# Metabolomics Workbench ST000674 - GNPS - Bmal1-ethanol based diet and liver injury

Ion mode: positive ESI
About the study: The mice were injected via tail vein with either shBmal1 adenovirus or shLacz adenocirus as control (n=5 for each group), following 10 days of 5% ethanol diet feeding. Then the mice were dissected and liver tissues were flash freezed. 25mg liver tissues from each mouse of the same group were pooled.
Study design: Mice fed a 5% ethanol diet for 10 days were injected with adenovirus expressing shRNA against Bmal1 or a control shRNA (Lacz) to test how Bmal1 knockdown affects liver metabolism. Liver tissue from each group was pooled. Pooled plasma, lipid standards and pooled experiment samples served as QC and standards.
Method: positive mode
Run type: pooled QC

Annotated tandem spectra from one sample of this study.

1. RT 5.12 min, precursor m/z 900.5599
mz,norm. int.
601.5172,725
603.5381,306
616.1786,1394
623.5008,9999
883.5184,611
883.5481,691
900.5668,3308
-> Level 3: PI 38:6 | C47H79O13P | [M+NH4]+. Sum composition; the individual chains are not resolved.
Peak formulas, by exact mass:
900.5668 C47H83NO13P+ precursor
601.5172 C39H69O4+

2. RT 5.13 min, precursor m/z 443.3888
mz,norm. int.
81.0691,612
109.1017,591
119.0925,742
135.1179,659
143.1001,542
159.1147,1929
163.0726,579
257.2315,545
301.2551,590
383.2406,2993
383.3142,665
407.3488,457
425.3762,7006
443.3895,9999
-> The ion is C30H51O2+. Estimated probability 0.97.
Peak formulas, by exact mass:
443.3895 C30H51O2+ precursor
425.3762 C30H49O+ (loss of H2O)
135.1179 C10H15+
109.1017 C8H13+
81.0691 C6H9+

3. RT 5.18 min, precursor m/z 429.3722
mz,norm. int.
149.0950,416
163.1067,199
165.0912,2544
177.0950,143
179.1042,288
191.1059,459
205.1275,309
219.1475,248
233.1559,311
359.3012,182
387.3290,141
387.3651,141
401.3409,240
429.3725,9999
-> The ion is C29H49O2+. Estimated probability 0.99.
Peak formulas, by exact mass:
429.3725 C29H49O2+ precursor
401.3409 C27H45O2+ (loss of C2H4)
387.3651 C27H47O+ (loss of C2H2O)
191.1059 C12H15O2+
165.0912 C10H13O2+

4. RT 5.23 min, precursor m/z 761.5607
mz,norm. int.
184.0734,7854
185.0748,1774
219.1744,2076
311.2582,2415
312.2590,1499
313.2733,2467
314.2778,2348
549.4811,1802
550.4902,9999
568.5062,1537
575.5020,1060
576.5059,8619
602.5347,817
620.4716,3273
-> No annotation.

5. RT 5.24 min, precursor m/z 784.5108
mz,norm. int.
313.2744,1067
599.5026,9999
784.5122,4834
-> The ion is C42H75NO10P+. Class: Glycerophospholipids. Estimated probability 1.00.
Peak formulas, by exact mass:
784.5122 C42H75NO10P+ precursor
599.5026 C39H67O4+ (loss of C3H8NO6P)
313.2744 C19H37O3+

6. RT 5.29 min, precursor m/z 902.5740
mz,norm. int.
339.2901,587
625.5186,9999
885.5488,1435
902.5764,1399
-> Likely formula C47H81O13P ([M+NH4]+, ion C47H85NO13P+). Class: Glycerophospholipids. Estimated probability 1.00.
Peak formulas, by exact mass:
902.5764 C47H85NO13P+ precursor
885.5488 C47H82O13P+ (loss of NH3)
339.2901 C21H39O3+

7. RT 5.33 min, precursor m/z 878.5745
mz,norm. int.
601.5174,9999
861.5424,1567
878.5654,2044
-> Likely formula C45H81O13P ([M+NH4]+, ion C45H85NO13P+). Class: Glycerophospholipids. Estimated probability 0.95.
Peak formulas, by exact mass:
878.5654 C45H85NO13P+ precursor
601.5174 C39H69O4+

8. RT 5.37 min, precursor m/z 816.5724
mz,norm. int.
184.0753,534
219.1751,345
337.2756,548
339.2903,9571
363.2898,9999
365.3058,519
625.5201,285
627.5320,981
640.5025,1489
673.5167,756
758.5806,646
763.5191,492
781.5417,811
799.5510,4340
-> Likely formula C44H79O10P ([M+NH4]+, ion C44H83NO10P+). Class: Glycerophospholipids. Estimated probability 0.95.
Peak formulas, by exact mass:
799.5510 C44H80O10P+ (loss of NH3)
781.5417 C44H78O9P+ (loss of H2O + NH3)
673.5167 C38H74O7P+ (loss of C6H9NO3)
627.5320 C41H71O4+ (loss of C3H12NO6P)
365.3058 C23H41O3+
363.2898 C23H39O3+
339.2903 C21H39O3+
337.2756 C21H37O3+
184.0753 C12H10NO+

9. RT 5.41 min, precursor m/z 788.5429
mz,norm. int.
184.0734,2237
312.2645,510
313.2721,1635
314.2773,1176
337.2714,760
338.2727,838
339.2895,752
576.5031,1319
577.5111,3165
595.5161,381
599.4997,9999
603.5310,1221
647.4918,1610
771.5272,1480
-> The ion is C42H79NO10P+. Class: Glycerophospholipids. Estimated probability 0.97.
Peak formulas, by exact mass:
647.4918 C39H67O7+ (loss of C3H12NO3P)
339.2895 C21H39O3+
313.2721 C19H37O3+
184.0734 C5H15NO4P+

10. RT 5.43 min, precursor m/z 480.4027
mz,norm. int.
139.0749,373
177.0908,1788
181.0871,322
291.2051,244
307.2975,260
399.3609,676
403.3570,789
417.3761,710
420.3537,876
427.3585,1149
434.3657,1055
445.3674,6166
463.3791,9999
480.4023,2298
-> The ion is C29H54NO4+. Estimated probability 1.00.
Peak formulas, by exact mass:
480.4023 C29H54NO4+ precursor
463.3791 C29H51O4+ (loss of NH3)
445.3674 C29H49O3+ (loss of H2O + NH3)
434.3657 C27H48NO3+ (loss of C2H6O)
427.3585 C29H47O2+ (loss of 2 H2O + NH3)
403.3570 C27H47O2+ (loss of C2H7NO2)
399.3609 C28H47O+ (loss of CH7NO3)
177.0908 C11H13O2+

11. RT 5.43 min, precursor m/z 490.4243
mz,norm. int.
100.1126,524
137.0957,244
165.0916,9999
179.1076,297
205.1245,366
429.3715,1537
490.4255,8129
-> The ion is C31H56NO3+. Estimated probability 0.96.
Peak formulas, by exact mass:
490.4255 C31H56NO3+ precursor
429.3715 C29H49O2+ (loss of C2H7NO)
165.0916 C10H13O2+
100.1126 C6H14N+

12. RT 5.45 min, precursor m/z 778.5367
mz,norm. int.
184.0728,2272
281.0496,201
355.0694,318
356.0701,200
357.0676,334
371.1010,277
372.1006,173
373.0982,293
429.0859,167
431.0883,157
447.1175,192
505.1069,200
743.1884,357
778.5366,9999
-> [M+H]+ of PC 36:6, C44H76NO8P (rule-based lipid annotation).
Peak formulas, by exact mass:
778.5366 C44H77NO8P+ precursor
184.0728 C5H15NO4P+

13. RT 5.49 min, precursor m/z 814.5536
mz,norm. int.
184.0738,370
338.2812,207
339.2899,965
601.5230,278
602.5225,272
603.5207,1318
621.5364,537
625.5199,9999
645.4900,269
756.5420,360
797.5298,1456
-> [M+NH4]+ of PG 38:5, C44H77O10P (rule-based lipid annotation).
Peak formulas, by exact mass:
797.5298 C44H78O10P+ (loss of NH3)
621.5364 C39H74O3P+ (loss of C5H7NO7)
603.5207 C35H71O7+
339.2899 C21H39O3+

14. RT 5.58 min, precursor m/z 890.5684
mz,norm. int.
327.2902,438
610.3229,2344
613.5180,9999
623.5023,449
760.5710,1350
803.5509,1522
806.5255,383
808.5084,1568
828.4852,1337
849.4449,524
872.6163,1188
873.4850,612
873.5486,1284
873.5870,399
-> Lipid PI 37:4 (C46H81O13P, [M+NH4]+); chains and positions are not fixed. Estimated probability 0.93.
Peak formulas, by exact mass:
873.5486 C46H82O13P+ (loss of NH3)
808.5084 C44H75NO10P+ (loss of C2H10O3)
623.5023 C34H72O7P+
613.5180 C40H69O4+
327.2902 C20H39O3+

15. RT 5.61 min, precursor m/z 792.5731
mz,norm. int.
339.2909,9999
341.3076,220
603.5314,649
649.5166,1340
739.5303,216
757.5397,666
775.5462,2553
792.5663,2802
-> Likely formula C42H79O10P ([M+NH4]+, ion C42H83NO10P+). Class: Glycerophospholipids. Estimated probability 0.97.
Peak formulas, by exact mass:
792.5663 C42H83NO10P+ precursor
775.5462 C42H80O10P+ (loss of NH3)
757.5397 C42H78O9P+ (loss of H2O + NH3)
649.5166 C36H74O7P+ (loss of C6H9NO3)
603.5314 C39H71O4+ (loss of C3H12NO6P)
339.2909 C21H39O3+

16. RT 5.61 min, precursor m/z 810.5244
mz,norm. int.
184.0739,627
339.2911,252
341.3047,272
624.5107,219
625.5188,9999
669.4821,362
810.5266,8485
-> [M+H]+ of PS 38:5, C44H76NO10P (rule-based lipid annotation).

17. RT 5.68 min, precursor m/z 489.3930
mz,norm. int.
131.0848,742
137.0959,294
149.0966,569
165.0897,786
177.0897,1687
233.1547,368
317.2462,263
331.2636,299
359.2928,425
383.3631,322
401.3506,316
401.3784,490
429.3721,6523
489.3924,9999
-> The ion is C31H53O4+. Estimated probability 0.98.
Peak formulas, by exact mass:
489.3924 C31H53O4+ precursor
429.3721 C29H49O2+ (loss of C2H4O2)
401.3784 C28H49O+ (loss of C3H4O3)
359.2928 C24H39O2+ (loss of C7H14O2)
331.2636 C22H35O2+ (loss of C9H18O2)
317.2462 C21H33O2+ (loss of C10H20O2)
233.1547 C15H21O2+
149.0966 C10H13O+
137.0959 C9H13O+
131.0848 C10H11+

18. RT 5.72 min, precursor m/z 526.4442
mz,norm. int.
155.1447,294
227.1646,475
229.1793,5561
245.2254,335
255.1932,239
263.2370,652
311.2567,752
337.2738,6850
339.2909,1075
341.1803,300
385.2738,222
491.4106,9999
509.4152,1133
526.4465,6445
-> Lipid: DG 10:0_18:2 (C31H56O5, [M+NH4]+).
Peak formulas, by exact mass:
526.4465 C31H60NO5+ precursor
491.4106 C31H55O4+ (loss of H2O + NH3)
339.2909 C21H39O3+ (loss of C10H21NO2)
337.2738 C21H37O3+ (loss of C10H23NO2)
311.2567 C19H35O3+
263.2370 C18H31O+
229.1793 C13H25O3+
227.1646 C13H23O3+

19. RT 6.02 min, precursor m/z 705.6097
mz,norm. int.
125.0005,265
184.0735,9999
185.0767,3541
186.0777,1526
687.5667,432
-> No confident match or formula.

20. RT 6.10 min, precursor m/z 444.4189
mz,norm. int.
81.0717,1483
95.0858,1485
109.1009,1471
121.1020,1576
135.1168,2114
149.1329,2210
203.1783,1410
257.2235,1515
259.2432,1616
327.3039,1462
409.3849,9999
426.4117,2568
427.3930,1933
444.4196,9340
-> The ion is C30H54NO+. Class: Prenol lipids. Estimated probability 0.93.
Peak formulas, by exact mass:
444.4196 C30H54NO+ precursor
427.3930 C30H51O+ (loss of NH3)
426.4117 C30H52N+ (loss of H2O)
409.3849 C30H49+ (loss of H2O + NH3)
327.3039 C24H39+ (loss of C6H15NO)
259.2432 C19H31+ (loss of C11H23NO)
203.1783 C15H23+
149.1329 C11H17+
135.1168 C10H15+
121.1020 C9H13+
109.1009 C8H13+
95.0858 C7H11+

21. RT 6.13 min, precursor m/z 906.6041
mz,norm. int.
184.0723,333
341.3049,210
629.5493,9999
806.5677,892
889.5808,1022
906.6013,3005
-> Lipid: PI 38:3 (C47H85O13P, [M+NH4]+). Sum composition; the individual chains are not resolved.
Peak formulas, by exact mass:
906.6013 C47H89NO13P+ precursor
889.5808 C47H86O13P+ (loss of NH3)
629.5493 C41H73O4+

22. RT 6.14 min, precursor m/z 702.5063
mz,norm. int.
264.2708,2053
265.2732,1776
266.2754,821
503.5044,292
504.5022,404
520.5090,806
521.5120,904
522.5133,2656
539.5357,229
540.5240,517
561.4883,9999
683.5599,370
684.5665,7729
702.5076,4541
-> Lipid: PE 33:2 (C38H72NO8P, [M+H]+).
Peak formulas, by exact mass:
702.5076 C38H73NO8P+ precursor
561.4883 C36H65O4+ (loss of C2H8NO4P)
520.5090 C34H66NO2+ (loss of C4H7O6P)

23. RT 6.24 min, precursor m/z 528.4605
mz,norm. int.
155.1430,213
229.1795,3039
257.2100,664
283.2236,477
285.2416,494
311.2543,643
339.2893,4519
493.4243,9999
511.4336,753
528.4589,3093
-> DG 10:0_18:1, C31H58O5, [M+NH4]+; diacylglycerol by its class-specific fragments.
Peak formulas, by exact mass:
528.4589 C31H62NO5+ precursor
511.4336 C31H59O5+ (loss of NH3)
493.4243 C31H57O4+ (loss of H2O + NH3)
339.2893 C21H39O3+ (loss of C10H23NO2)
285.2416 C17H33O3+
257.2100 C15H29O3+
229.1795 C13H25O3+

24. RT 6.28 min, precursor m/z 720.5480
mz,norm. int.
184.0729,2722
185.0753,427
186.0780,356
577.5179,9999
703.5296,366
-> The ion is C39H79NO8P+. Estimated probability 0.98.
Peak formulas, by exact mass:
577.5179 C37H69O4+ (loss of C2H10NO4P)
184.0729 C5H15NO4P+

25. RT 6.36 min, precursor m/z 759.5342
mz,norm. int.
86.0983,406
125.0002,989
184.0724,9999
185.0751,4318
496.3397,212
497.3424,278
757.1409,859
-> Unknown.

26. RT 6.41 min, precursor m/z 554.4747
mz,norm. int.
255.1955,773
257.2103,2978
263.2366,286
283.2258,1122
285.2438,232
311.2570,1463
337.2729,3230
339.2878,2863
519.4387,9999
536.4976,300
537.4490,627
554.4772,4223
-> Lipid: DG 30:2 (C33H60O5, [M+NH4]+). Only the total of carbons and double bonds is known.
Peak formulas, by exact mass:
554.4772 C33H64NO5+ precursor
537.4490 C33H61O5+ (loss of NH3)
519.4387 C33H59O4+ (loss of H2O + NH3)
339.2878 C21H39O3+
337.2729 C21H37O3+
311.2570 C19H35O3+
283.2258 C17H31O3+
257.2103 C15H29O3+
255.1955 C15H27O3+

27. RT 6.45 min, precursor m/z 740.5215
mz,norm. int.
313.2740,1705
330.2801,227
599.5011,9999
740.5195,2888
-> Fragments are those of a phosphatidylethanolamine. Mass fits PE 36:4, C41H74NO8P, as [M+H]+.
Peak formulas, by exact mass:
740.5195 C41H75NO8P+ precursor
599.5011 C39H67O4+ (loss of C2H8NO4P)
313.2740 C19H37O3+

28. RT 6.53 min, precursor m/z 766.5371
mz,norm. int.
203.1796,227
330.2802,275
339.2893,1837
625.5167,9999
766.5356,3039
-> phosphatidylethanolamine; PE 38:5; C43H76NO8P; [M+H]+.
Peak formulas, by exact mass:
766.5356 C43H77NO8P+ precursor
339.2893 C21H39O3+

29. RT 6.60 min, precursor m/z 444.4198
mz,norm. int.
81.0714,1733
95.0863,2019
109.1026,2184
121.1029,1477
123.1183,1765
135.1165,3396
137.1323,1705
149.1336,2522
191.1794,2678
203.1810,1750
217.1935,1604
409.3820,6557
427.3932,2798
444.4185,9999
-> The ion is C30H54NO+. Class: Prenol lipids. Estimated probability 0.99.
Peak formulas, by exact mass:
444.4185 C30H54NO+ precursor
427.3932 C30H51O+ (loss of NH3)
409.3820 C30H49+ (loss of H2O + NH3)
203.1810 C15H23+
191.1794 C14H23+
149.1336 C11H17+
137.1323 C10H17+
135.1165 C10H15+
95.0863 C7H11+
Chance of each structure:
CC(CCCC(C)(C)N)C1CCC2(C)C3=C(CCC12C)C1(C)CCC(O)C(C)(C)C1CC3 as [M+H]+: 0.07
CC(CCCC(C)(C)O)C1CCC2(C)C3=C(CCC12C)C1(C)CCC(N)C(C)(C)C1CC3 as [M+H]+: 0.05
2,3-Oxidosqualene, CC(C)=CCCC(C)=CCCC(C)=CCCC=C(C)CCC=C(C)CCC1OC1(C)C as [M+NH4]+: 0.04
none of these: 0.84

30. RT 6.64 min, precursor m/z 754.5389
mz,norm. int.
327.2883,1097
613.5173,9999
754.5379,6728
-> The ion is C42H77NO8P+. Class: Glycerophospholipids. Estimated probability 1.00.
Peak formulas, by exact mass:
754.5379 C42H77NO8P+ precursor
613.5173 C40H69O4+ (loss of C2H8NO4P)
327.2883 C20H39O3+

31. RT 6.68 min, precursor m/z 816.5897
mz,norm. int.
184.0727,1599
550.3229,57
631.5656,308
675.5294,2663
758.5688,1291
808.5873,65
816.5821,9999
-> Level 3: PC O-40:8 | C48H82NO7P | [M+H]+.
Peak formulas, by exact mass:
816.5821 C48H83NO7P+ precursor
631.5656 C41H75O4+ (loss of C7H8NO3P)
184.0727 C5H15NO4P+

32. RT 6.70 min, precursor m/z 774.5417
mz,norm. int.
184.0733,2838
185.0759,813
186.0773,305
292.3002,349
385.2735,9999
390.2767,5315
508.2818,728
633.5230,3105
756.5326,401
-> The ion is C45H77NO7P+. Estimated probability 1.00.
Peak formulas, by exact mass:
756.5326 C45H75NO6P+ (loss of H2O)
508.2818 C27H43NO6P+
184.0733 C5H15NO4P+

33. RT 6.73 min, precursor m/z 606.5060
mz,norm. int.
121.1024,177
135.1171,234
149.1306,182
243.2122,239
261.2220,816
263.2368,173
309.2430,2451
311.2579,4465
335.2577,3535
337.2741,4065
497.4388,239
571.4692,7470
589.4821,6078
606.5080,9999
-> Level 3: DG 34:4 | C37H64O5 | [M+NH4]+.
Peak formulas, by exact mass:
606.5080 C37H68NO5+ precursor
589.4821 C37H65O5+ (loss of NH3)
571.4692 C37H63O4+ (loss of H2O + NH3)
337.2741 C21H37O3+
335.2577 C21H35O3+
311.2579 C19H35O3+
309.2430 C19H33O3+
261.2220 C18H29O+
